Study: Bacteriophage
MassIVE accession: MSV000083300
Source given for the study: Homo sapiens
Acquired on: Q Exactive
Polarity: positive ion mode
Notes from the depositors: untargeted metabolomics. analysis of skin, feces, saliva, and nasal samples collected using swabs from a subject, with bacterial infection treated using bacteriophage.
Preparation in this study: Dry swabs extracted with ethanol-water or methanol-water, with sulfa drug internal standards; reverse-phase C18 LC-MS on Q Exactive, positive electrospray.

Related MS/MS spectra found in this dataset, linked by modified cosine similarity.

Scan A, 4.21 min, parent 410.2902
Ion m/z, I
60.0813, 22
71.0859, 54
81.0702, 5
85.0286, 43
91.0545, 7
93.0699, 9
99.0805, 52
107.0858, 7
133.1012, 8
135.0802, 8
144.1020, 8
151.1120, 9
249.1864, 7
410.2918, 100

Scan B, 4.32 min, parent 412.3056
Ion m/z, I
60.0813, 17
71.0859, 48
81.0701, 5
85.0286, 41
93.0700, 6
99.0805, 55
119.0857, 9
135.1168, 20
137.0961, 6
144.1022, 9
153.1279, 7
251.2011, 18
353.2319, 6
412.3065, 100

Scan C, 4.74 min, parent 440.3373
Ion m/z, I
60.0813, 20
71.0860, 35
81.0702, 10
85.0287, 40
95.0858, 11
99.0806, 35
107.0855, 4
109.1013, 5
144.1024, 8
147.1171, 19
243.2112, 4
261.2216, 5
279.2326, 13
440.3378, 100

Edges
B - A: 2.0154 (+H2)
C - A: 30.0471 (+C2H6)

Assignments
A: CAR 16:3;O, C23H39NO5, [M+H]+; acylcarnitine by its class-specific fragments.
B: Lipid: CAR 16:2;O (C23H41NO5, [M+H]+).
C: Fragments are those of a acylcarnitine. Mass fits CAR 18:2;O, C25H45NO5, as [M+H]+.
